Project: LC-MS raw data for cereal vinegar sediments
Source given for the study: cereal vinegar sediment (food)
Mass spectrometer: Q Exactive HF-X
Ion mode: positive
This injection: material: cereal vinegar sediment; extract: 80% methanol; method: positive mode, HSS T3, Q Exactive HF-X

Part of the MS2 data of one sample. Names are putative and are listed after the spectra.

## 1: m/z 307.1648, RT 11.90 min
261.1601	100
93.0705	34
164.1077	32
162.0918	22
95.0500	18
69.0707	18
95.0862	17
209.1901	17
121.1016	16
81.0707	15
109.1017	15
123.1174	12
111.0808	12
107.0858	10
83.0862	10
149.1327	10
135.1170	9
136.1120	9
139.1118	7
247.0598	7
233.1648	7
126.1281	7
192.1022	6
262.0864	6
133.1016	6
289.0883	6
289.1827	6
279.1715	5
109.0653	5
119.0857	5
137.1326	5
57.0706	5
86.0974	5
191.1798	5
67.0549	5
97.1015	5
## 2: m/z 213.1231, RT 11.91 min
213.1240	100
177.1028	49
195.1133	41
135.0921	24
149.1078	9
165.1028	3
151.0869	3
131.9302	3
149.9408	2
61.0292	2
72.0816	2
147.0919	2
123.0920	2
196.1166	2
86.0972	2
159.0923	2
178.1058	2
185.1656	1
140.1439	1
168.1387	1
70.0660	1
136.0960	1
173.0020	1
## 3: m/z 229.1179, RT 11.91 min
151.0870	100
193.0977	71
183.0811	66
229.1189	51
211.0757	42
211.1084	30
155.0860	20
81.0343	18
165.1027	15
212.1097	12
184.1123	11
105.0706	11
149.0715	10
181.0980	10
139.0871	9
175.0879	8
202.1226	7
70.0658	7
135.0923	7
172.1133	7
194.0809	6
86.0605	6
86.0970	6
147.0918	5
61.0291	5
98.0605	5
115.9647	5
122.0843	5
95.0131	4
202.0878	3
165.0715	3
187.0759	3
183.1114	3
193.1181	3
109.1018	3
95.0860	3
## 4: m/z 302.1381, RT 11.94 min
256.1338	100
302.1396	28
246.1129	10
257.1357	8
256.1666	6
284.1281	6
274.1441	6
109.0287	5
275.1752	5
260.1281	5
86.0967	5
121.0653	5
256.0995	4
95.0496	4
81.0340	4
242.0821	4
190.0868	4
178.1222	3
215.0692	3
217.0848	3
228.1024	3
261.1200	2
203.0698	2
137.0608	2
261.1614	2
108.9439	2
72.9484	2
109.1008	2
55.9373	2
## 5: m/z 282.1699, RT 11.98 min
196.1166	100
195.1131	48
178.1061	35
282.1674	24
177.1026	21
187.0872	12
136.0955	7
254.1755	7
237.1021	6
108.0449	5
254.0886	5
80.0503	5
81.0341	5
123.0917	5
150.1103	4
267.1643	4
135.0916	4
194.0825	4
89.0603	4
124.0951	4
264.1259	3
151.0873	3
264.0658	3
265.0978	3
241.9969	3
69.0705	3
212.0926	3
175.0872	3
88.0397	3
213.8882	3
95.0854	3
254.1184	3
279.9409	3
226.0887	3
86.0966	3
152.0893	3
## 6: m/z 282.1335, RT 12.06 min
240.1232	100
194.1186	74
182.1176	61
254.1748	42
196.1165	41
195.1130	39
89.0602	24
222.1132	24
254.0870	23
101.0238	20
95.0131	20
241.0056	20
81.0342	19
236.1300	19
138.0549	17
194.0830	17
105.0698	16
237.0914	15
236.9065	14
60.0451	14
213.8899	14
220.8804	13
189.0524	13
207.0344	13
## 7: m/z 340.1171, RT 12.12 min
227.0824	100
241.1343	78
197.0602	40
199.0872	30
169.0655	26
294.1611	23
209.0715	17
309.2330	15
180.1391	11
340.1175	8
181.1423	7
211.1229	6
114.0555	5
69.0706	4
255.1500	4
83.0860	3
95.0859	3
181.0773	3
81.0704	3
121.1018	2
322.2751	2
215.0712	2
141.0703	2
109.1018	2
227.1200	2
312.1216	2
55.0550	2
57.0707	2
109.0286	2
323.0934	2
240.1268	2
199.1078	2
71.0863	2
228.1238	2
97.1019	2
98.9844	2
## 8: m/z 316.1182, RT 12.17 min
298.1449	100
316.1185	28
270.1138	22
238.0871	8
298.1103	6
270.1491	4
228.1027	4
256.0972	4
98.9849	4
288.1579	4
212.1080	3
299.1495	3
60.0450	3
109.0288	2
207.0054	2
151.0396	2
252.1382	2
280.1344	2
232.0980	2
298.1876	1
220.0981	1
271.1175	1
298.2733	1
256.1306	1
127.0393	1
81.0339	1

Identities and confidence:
1 (307.1648): C16H23N2O4+; most likely C16H22N2O4 as [M+H]+. No structure assigned.
Annotated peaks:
  279.1715 = C15H23N2O3+ (loss of CO)
  261.1601 = C15H21N2O2+ (loss of CH2O2)
  192.1022 = C11H14NO2+
  191.1798 = C14H23+
  164.1077 = C10H14NO+
  162.0918 = C10H12NO+
  149.1327 = C11H17+
  139.1118 = C9H15O+
  137.1326 = C10H17+
  136.1120 = C9H14N+
  135.1170 = C10H15+
  133.1016 = C10H13+
  126.1281 = C8H16N+
  123.1174 = C9H15+
  121.1016 = C9H13+
  119.0857 = C9H11+
  111.0808 = C7H11O+
  109.1017 = C8H13+
  109.0653 = C7H9O+
  107.0858 = C8H11+
  97.1015 = C7H13+
  95.0862 = C7H11+
  95.0500 = C6H7O+
  93.0705 = C7H9+
  86.0974 = C5H12N+
  83.0862 = C6H11+
  81.0707 = C6H9+
  69.0707 = C5H9+
  67.0549 = C5H7+
  57.0706 = C4H9+
2 (213.1231): C10H17N2O3+; most likely C10H16N2O3 as [M+H]+. No structure assigned.
Ranked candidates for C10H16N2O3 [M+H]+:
  Cc1cnc(C)c(CC(O)C(O)CO)n1 (in silico) 0.08
  4-(5,6-dimethylpyrazin-2-yl)butane-1,2,3-triol, Cc1ncc(CC(O)C(O)CO)nc1C 0.07
  Cc1cnc(CC(O)C(O)CO)c(C)n1 (in silico) 0.04
  something else 0.81
Annotated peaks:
  213.1240 = C10H17N2O3+ precursor
  195.1133 = C10H15N2O2+ (loss of H2O)
  177.1028 = C10H13N2O+ (loss of 2 H2O)
  165.1028 = C9H13N2O+ (loss of CH4O2)
  151.0869 = C8H11N2O+ (loss of C2H6O2)
  149.1078 = C9H13N2+ (loss of CH2O2 + H2O)
  135.0921 = C8H11N2+ (loss of C2H6O3)
  61.0292 = C2H5O2+
3 (229.1179): C10H17N2O4+; most likely C10H16N2O4 as [M+H]+. No structure assigned.
Annotated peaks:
  229.1189 = C10H17N2O4+ precursor
  211.1084 = C10H15N2O3+ (loss of H2O)
  193.0977 = C10H13N2O2+ (loss of 2 H2O)
  181.0980 = C9H13N2O2+ (loss of CH4O2)
  175.0879 = C10H11N2O+ (loss of 3 H2O)
  165.1027 = C9H13N2O+ (loss of CH2O2 + H2O)
  151.0870 = C8H11N2O+ (loss of C2H6O3)
  149.0715 = C8H9N2O+ (loss of C2H8O3)
  147.0918 = C9H11N2+ (loss of CH6O4)
  139.0871 = C7H11N2O+ (loss of C3H6O3)
  135.0923 = C8H11N2+ (loss of C2H6O4)
  105.0706 = C8H9+
  98.0605 = C5H8NO+
  86.0970 = C5H12N+
  86.0605 = C4H8NO+
  81.0343 = C5H5O+
  70.0658 = C4H8N+
  61.0291 = C2H5O2+
4 (302.1381): Ion formula C17H20NO4+; adduct and structure open.
Ranked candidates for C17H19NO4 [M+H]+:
  3-(4-nitrophenyl)adamantane-1-carboxylic acid, O=C(O)C12CC3CC(C1)CC(c1ccc([N+](=O)[O-])cc1)(C3)C2 0.05
  O=C(O)C(Cc1ccccc1)N1C(=O)C2CCCCC2C1=O 0.05
  something else 0.90
Annotated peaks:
  302.1396 = C17H20NO4+ precursor
  274.1441 = C16H20NO3+ (loss of CO)
  256.1338 = C16H18NO2+ (loss of CH2O2)
  246.1129 = C14H16NO3+ (loss of C3H4O)
  121.0653 = C8H9O+
  109.0287 = C6H5O2+
  95.0496 = C6H7O+
  86.0967 = C5H12N+
  81.0340 = C5H5O+
5 (282.1699): Unknown.
6 (282.1335): Ion formula C14H20NO5+; adduct and structure open.
Ranked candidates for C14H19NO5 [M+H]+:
  2-acetamido-3-(3,4-dimethoxyphenyl)-2-methylpropanoic acid, COc1ccc(CC(C)(NC(C)=O)C(=O)O)cc1OC 0.30
  [2-(3,4-diethoxyanilino)-2-oxoethyl] acetate, CCOc1ccc(NC(=O)COC(C)=O)cc1OCC 0.25
  something else 0.45
Annotated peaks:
  240.1232 = C12H18NO4+ (loss of C2H2O)
  236.1300 = C13H18NO3+ (loss of CH2O2)
  222.1132 = C12H16NO3+ (loss of C2H4O2)
  194.1186 = C11H16NO2+ (loss of C3H4O3)
  194.0830 = C10H12NO3+ (loss of C4H8O2)
  182.1176 = C10H16NO2+
  138.0549 = C7H8NO2+
  105.0698 = C8H9+
  101.0238 = C4H5O3+
  95.0131 = C5H3O2+
  89.0602 = C4H9O2+
  81.0342 = C5H5O+
  60.0451 = C2H6NO+
7 (340.1171): Unknown.
8 (316.1182): No annotation.
